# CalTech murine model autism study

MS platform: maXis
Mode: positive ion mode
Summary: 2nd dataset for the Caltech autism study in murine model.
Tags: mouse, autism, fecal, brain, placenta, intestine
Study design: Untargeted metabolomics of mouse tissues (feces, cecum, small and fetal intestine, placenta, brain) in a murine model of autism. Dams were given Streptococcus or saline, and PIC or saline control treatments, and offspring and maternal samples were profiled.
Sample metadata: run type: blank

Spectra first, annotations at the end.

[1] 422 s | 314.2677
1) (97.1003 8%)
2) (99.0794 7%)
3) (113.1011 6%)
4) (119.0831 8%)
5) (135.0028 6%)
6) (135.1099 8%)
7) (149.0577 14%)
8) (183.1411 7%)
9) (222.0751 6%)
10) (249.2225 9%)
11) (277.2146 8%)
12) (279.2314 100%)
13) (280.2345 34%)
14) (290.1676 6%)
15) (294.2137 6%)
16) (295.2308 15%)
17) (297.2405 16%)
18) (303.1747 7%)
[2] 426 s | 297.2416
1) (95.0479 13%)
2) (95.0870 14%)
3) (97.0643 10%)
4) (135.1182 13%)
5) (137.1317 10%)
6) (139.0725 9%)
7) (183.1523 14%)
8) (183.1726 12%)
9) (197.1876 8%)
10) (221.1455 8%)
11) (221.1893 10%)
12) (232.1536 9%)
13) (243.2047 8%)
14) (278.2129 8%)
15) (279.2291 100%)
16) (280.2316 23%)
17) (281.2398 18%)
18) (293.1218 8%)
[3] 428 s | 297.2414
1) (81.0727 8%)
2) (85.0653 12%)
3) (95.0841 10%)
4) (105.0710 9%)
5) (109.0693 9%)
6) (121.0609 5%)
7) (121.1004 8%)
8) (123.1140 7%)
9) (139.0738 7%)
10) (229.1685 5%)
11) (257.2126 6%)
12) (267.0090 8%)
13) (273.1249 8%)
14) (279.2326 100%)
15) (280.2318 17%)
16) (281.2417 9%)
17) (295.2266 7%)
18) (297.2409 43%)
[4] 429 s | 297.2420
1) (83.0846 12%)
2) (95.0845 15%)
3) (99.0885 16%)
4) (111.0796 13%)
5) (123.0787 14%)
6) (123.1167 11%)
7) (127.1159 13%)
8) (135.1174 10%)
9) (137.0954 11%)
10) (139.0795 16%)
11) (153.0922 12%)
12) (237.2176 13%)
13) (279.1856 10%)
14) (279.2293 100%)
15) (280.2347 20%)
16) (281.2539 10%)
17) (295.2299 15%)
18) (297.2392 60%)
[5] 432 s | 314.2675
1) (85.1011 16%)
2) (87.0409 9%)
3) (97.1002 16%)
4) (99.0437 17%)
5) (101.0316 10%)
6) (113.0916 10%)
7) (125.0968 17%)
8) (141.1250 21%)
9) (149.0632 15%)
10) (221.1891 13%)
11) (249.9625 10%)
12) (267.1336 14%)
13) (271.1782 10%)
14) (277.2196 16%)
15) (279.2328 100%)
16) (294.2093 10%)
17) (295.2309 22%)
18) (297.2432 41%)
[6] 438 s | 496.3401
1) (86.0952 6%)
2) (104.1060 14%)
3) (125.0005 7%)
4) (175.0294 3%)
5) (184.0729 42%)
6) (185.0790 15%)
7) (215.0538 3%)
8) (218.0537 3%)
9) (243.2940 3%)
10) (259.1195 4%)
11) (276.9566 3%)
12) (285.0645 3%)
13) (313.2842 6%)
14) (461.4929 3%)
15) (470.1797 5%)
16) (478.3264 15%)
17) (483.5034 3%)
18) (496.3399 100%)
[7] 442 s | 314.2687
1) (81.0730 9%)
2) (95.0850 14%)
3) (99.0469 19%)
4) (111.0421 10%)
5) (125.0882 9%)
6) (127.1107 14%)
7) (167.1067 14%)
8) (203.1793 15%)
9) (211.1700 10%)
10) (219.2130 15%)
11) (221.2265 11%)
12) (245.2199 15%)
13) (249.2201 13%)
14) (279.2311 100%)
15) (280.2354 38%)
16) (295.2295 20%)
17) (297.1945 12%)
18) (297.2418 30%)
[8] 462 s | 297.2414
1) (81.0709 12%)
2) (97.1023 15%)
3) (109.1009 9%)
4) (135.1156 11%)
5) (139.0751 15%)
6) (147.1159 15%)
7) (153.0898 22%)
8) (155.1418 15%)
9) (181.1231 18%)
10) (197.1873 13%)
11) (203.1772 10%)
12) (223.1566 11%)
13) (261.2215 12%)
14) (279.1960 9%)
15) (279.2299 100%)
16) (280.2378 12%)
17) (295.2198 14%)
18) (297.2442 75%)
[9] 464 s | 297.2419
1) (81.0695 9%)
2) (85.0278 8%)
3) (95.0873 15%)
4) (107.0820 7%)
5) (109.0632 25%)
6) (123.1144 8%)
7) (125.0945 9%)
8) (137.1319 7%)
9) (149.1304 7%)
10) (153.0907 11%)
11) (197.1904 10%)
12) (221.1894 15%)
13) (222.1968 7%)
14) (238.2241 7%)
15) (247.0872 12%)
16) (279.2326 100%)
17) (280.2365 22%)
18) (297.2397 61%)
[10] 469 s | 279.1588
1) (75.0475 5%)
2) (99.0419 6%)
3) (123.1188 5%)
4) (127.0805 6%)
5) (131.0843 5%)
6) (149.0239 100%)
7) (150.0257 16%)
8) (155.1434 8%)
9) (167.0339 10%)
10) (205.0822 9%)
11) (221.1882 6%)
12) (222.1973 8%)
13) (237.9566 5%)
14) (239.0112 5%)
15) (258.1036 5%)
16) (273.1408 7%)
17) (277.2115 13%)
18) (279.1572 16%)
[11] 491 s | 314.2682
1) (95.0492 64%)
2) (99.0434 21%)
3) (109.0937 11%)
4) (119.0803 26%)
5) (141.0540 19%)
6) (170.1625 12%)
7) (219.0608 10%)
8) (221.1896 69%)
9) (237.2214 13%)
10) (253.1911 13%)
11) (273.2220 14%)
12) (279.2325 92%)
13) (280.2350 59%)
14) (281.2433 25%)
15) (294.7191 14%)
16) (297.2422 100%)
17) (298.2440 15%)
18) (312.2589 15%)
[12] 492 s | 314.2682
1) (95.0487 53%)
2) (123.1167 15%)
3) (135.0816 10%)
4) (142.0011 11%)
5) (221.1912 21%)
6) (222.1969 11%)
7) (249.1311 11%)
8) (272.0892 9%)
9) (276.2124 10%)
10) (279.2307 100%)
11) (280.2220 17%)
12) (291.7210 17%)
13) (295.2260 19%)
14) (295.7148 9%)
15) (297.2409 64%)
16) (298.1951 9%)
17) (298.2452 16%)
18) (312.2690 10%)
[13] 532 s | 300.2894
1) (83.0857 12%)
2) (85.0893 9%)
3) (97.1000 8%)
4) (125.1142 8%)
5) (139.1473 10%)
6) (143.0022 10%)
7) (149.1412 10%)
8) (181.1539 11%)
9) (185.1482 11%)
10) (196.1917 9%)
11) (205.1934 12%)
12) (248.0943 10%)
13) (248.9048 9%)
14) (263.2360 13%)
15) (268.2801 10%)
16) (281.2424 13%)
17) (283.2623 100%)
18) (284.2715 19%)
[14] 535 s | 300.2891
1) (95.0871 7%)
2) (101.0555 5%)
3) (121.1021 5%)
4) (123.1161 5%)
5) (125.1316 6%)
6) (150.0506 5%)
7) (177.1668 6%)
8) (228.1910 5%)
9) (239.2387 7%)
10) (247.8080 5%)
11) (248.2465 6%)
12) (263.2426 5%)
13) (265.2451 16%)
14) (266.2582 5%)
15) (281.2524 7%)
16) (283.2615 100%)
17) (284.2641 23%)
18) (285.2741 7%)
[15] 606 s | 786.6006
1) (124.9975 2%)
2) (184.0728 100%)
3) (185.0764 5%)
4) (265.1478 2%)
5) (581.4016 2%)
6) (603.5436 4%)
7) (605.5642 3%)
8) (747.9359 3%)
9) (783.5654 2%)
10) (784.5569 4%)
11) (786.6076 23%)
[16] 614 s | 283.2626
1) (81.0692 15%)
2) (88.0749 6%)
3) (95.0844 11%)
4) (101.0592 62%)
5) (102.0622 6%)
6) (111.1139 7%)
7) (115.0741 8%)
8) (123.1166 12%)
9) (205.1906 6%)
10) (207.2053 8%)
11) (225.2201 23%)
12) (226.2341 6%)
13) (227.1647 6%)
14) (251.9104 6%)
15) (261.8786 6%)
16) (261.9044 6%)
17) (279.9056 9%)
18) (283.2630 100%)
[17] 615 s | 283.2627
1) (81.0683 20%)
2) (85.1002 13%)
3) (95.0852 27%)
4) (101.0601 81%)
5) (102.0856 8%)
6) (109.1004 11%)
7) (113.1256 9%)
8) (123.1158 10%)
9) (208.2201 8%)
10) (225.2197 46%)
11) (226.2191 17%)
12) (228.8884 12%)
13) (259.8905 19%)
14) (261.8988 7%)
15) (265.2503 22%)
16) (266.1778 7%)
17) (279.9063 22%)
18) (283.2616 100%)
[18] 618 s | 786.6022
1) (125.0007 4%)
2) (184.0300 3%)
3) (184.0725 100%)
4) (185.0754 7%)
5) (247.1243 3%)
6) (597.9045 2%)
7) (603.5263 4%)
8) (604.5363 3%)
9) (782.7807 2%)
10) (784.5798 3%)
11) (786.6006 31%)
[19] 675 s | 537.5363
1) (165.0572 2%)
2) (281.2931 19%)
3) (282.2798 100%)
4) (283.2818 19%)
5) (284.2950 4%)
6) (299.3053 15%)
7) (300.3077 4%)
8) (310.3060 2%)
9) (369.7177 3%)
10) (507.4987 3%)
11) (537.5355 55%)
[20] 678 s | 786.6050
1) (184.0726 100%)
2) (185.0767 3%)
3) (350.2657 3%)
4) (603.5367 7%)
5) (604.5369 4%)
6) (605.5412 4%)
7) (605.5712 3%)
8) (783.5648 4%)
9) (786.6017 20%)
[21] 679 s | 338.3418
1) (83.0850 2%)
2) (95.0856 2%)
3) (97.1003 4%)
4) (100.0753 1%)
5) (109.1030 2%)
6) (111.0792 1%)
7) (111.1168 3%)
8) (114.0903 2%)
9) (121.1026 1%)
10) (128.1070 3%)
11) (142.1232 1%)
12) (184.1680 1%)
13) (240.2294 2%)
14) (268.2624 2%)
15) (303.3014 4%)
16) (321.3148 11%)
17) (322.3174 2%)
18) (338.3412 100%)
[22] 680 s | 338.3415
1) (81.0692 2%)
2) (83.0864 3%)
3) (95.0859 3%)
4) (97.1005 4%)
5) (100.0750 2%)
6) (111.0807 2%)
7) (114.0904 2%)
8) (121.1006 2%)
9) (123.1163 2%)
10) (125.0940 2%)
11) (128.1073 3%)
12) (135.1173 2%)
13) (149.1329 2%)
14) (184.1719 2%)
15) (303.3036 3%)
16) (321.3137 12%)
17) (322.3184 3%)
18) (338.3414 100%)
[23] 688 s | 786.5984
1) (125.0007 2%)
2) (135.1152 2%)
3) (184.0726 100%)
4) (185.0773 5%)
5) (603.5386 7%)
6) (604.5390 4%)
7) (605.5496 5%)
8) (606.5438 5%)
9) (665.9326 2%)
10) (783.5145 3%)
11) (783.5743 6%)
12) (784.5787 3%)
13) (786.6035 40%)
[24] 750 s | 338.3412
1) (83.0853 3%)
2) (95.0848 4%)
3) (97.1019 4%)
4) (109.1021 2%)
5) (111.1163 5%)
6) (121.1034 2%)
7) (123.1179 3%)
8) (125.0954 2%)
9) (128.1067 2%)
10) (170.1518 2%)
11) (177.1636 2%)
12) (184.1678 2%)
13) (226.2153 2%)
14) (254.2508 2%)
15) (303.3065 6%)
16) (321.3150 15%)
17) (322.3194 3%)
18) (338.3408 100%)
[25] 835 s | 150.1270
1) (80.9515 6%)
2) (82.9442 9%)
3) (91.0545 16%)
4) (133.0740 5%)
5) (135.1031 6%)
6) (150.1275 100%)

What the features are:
1 (314.2677): Composition C18H36NO3+; not identified further. Estimated probability 0.98.
Peaks:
  m/z 97.1003 C7H13+
  m/z 99.0794 C6H11O+
  m/z 249.2225 C17H29O+ loss of CH7NO2
  m/z 279.2314 C18H31O2+ loss of H2O + NH3
  m/z 297.2405 C18H33O3+ loss of NH3
2 (297.2416): Composition C18H33O3+; not identified further.
Peaks:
  m/z 95.0479 C6H7O+
  m/z 97.0643 C6H9O+
  m/z 137.1317 C10H17+
  m/z 183.1726 C12H23O+
  m/z 221.1893 C15H25O+ loss of C3H8O2
  m/z 279.2291 C18H31O2+ loss of H2O
3 (297.2414): Composition C18H33O3+; not identified further. Estimated probability 0.93.
Peaks:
  m/z 85.0653 C5H9O+
  m/z 95.0841 C7H11+
  m/z 121.1004 C9H13+
  m/z 139.0738 C8H11O2+
  m/z 257.2126 C15H29O3+ loss of C3H4
  m/z 279.2326 C18H31O2+ loss of H2O
  m/z 297.2409 C18H33O3+ precursor
4 (297.2420): Composition C18H33O3+; not identified further. Estimated probability 0.95.
Peaks:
  m/z 83.0846 C6H11+
  m/z 95.0845 C7H11+
  m/z 111.0796 C7H11O+
  m/z 123.1167 C9H15+
  m/z 135.1174 C10H15+
  m/z 137.0954 C9H13O+
  m/z 279.2293 C18H31O2+ loss of H2O
  m/z 297.2392 C18H33O3+ precursor
5 (314.2675): Composition C18H36NO3+; not identified further. Estimated probability 0.92.
Peaks:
  m/z 85.1011 C6H13+
  m/z 97.1002 C7H13+
  m/z 99.0437 C5H7O2+
  m/z 125.0968 C8H13O+
  m/z 221.1891 C15H25O+ loss of C3H11NO2
  m/z 279.2328 C18H31O2+ loss of H2O + NH3
  m/z 297.2432 C18H33O3+ loss of NH3
Possible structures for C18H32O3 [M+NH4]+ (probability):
  3-oxo-2-pentyl-cyclopentaneoctanoic acid, CCCCCC1C(=O)CCC1CCCCCCCC(=O)O 20%
  Rhizobialide, CCCCCCC(=O)CCCCCCCC1CCC(=O)O1 9%
  none of these 71%
6 (496.3401): [M+H]+ of LPC 16:0, C24H50NO7P (rule-based lipid annotation).
Peaks:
  m/z 86.0952 C5H12N+
  m/z 104.1060 C5H14NO+
  m/z 125.0005 C2H6O4P+
  m/z 184.0729 C5H15NO4P+
  m/z 478.3264 C24H49NO6P+ loss of H2O
  m/z 496.3399 C24H51NO7P+ precursor
7 (314.2687): Composition C18H36NO3+; not identified further.
Peaks:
  m/z 95.0850 C7H11+
  m/z 127.1107 C8H15O+
  m/z 167.1067 C10H15O2+
  m/z 203.1793 C15H23+
  m/z 211.1700 C13H23O2+
  m/z 221.2265 C16H29+ loss of C2H7NO3
  m/z 249.2201 C17H29O+ loss of CH7NO2
  m/z 279.2311 C18H31O2+ loss of H2O + NH3
  m/z 297.2418 C18H33O3+ loss of NH3
Possible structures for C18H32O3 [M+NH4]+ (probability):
  3-oxo-2-pentyl-cyclopentaneoctanoic acid, CCCCCC1C(=O)CCC1CCCCCCCC(=O)O 13%
  Rhizobialide, CCCCCCC(=O)CCCCCCCC1CCC(=O)O1 7%
  none of these 80%
8 (297.2414): C18H33O3+; most likely C18H32O3 as [M+H]+. No structure assigned. Estimated probability 0.83.
Peaks:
  m/z 81.0709 C6H9+
  m/z 97.1023 C7H13+
  m/z 109.1009 C8H13+
  m/z 135.1156 C10H15+
  m/z 139.0751 C8H11O2+
  m/z 147.1159 C11H15+
  m/z 153.0898 C9H13O2+
  m/z 155.1418 C10H19O+
  m/z 181.1231 C11H17O2+
  m/z 261.2215 C18H29O+ loss of 2 H2O
  m/z 279.2299 C18H31O2+ loss of H2O
  m/z 297.2442 C18H33O3+ precursor
9 (297.2419): Composition C18H33O3+; not identified further. Estimated probability 0.99.
Peaks:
  m/z 81.0695 C6H9+
  m/z 85.0278 C4H5O2+
  m/z 109.0632 C7H9O+
  m/z 125.0945 C8H13O+
  m/z 137.1319 C10H17+
  m/z 153.0907 C9H13O2+
  m/z 197.1904 C13H25O+
  m/z 221.1894 C15H25O+ loss of C3H8O2
  m/z 279.2326 C18H31O2+ loss of H2O
  m/z 297.2397 C18H33O3+ precursor
10 (279.1588): C16H23O4+; most likely C16H22O4 as [M+H]+. No structure assigned. Likely class: Benzene and substituted derivatives.
Peaks:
  m/z 131.0843 C10H11+
  m/z 149.0239 C8H5O3+
  m/z 155.1434 C10H19O+
  m/z 167.0339 C8H7O4+
  m/z 279.1572 C16H23O4+ precursor
11 (314.2682): Composition C18H36NO3+; not identified further.
Peaks:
  m/z 95.0492 C6H7O+
  m/z 99.0434 C5H7O2+
  m/z 141.0540 C7H9O3+
  m/z 221.1896 C15H25O+ loss of C3H11NO2
  m/z 237.2214 C16H29O+ loss of C2H7NO2
  m/z 279.2325 C18H31O2+ loss of H2O + NH3
  m/z 297.2422 C18H33O3+ loss of NH3
Possible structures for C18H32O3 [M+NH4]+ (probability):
  3-oxo-2-pentyl-cyclopentaneoctanoic acid, CCCCCC1C(=O)CCC1CCCCCCCC(=O)O 20%
  Rhizobialide, CCCCCCC(=O)CCCCCCCC1CCC(=O)O1 8%
  none of these 72%
12 (314.2682): Composition C18H36NO3+; not identified further.
Peaks:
  m/z 95.0487 C6H7O+
  m/z 123.1167 C9H15+
  m/z 221.1912 C15H25O+ loss of C3H11NO2
  m/z 279.2307 C18H31O2+ loss of H2O + NH3
  m/z 297.2409 C18H33O3+ loss of NH3
Possible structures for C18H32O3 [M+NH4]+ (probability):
  3-oxo-2-pentyl-cyclopentaneoctanoic acid, CCCCCC1C(=O)CCC1CCCCCCCC(=O)O 18%
  Rhizobialide, CCCCCCC(=O)CCCCCCCC1CCC(=O)O1 5%
  none of these 77%
13 (300.2894): Composition C18H38NO2+; not identified further.
Peaks:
  m/z 83.0857 C6H11+
  m/z 97.1000 C7H13+
  m/z 139.1473 C10H19+
  m/z 205.1934 C15H25+ loss of C3H13NO2
  m/z 283.2623 C18H35O2+ loss of NH3
14 (300.2891): Composition C18H38NO2+; not identified further.
Peaks:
  m/z 121.1021 C9H13+
  m/z 123.1161 C9H15+
  m/z 125.1316 C9H17+
  m/z 283.2615 C18H35O2+ loss of NH3
15 (786.6006): [M+H]+ of PC 36:2, C44H84NO8P (rule-based lipid annotation). Only the total of carbons and double bonds is known.
Peaks:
  m/z 184.0728 C5H15NO4P+
  m/z 603.5436 C36H76O4P+
  m/z 786.6076 C44H85NO8P+ precursor
16 (283.2626): Composition C18H35O2+; not identified further.
Peaks:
  m/z 81.0692 C6H9+
  m/z 95.0844 C7H11+
  m/z 101.0592 C5H9O2+
  m/z 115.0741 C6H11O2+
  m/z 123.1166 C9H15+
  m/z 225.2201 C15H29O+ loss of C3H6O
  m/z 283.2630 C18H35O2+ precursor
17 (283.2627): Composition C18H35O2+; not identified further.
Peaks:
  m/z 85.1002 C6H13+
  m/z 95.0852 C7H11+
  m/z 101.0601 C5H9O2+
  m/z 109.1004 C8H13+
  m/z 123.1158 C9H15+
  m/z 225.2197 C15H29O+ loss of C3H6O
  m/z 265.2503 C18H33O+ loss of H2O
  m/z 283.2616 C18H35O2+ precursor
18 (786.6022): phosphatidylcholine; PC 36:2; C44H84NO8P; [M+H]+. Sum composition; the individual chains are not resolved.
Peaks:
  m/z 184.0725 C5H15NO4P+
  m/z 786.6006 C44H85NO8P+ precursor
19 (537.5363): C34H69N2O2+; most likely C34H68N2O2 as [M+H]+. No structure assigned. Likely class: Fatty Acyls. Estimated probability 0.96.
Peaks:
  m/z 281.2931 C18H37N2+
  m/z 282.2798 C18H36NO+
  m/z 284.2950 C18H38NO+
  m/z 299.3053 C18H39N2O+
  m/z 537.5355 C34H69N2O2+ precursor
Possible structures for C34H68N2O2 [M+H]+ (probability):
  N-[2-(hexadecanoylamino)ethyl]hexadecanamide, CCCCCCCCCCCCCCCC(=O)NCCNC(=O)CCCCCCCCCCCCCCC 38%
  none of these 62%
20 (786.6050): Composition C44H85NO8P+; not identified further. Likely class: Glycerophospholipids. Estimated probability 0.98.
Peaks:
  m/z 184.0726 C5H15NO4P+
  m/z 786.6017 C44H85NO8P+ precursor
21 (338.3418): C22H44NO+; most likely C22H43NO as [M+H]+. No structure assigned. Likely class: Fatty Acyls.
Peaks:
  m/z 83.0850 C6H11+
  m/z 95.0856 C7H11+
  m/z 97.1003 C7H13+
  m/z 100.0753 C5H10NO+
  m/z 111.0792 C7H11O+
  m/z 111.1168 C8H15+
  m/z 114.0903 C6H12NO+
  m/z 128.1070 C7H14NO+
  m/z 142.1232 C8H16NO+
  m/z 184.1680 C11H22NO+
  m/z 268.2624 C17H34NO+ loss of C5H10
  m/z 321.3148 C22H41O+ loss of NH3
  m/z 338.3412 C22H44NO+ precursor
22 (338.3415): C22H44NO+; most likely C22H43NO as [M+H]+. No structure assigned. Likely class: Fatty Acyls. Estimated probability 0.96.
Peaks:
  m/z 81.0692 C6H9+
  m/z 83.0864 C6H11+
  m/z 95.0859 C7H11+
  m/z 97.1005 C7H13+
  m/z 100.0750 C5H10NO+
  m/z 111.0807 C7H11O+
  m/z 114.0904 C6H12NO+
  m/z 121.1006 C9H13+
  m/z 123.1163 C9H15+
  m/z 128.1073 C7H14NO+
  m/z 135.1173 C10H15+
  m/z 149.1329 C11H17+
  m/z 303.3036 C22H39+ loss of H2O + NH3
  m/z 321.3137 C22H41O+ loss of NH3
  m/z 338.3414 C22H44NO+ precursor
23 (786.5984): Lipid: PC 36:2 (C44H84NO8P, [M+H]+). Only the total of carbons and double bonds is known.
Peaks:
  m/z 184.0726 C5H15NO4P+
  m/z 605.5496 C39H73O4+
  m/z 606.5438 C38H72NO4+
  m/z 786.6035 C44H85NO8P+ precursor
24 (338.3412): C22H44NO+; most likely C22H43NO as [M+H]+. No structure assigned. Likely class: Fatty Acyls.
Peaks:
  m/z 83.0853 C6H11+
  m/z 95.0848 C7H11+
  m/z 97.1019 C7H13+
  m/z 109.1021 C8H13+
  m/z 111.1163 C8H15+
  m/z 123.1179 C9H15+
  m/z 125.0954 C8H13O+
  m/z 128.1067 C7H14NO+
  m/z 177.1636 C13H21+
  m/z 184.1678 C11H22NO+
  m/z 226.2153 C14H28NO+
  m/z 303.3065 C22H39+ loss of H2O + NH3
  m/z 321.3150 C22H41O+ loss of NH3
  m/z 338.3408 C22H44NO+ precursor
25 (150.1270): Composition C10H16N+; not identified further.
Peaks:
  m/z 91.0545 C7H7+ loss of C3H9N
  m/z 150.1275 C10H16N+ precursor
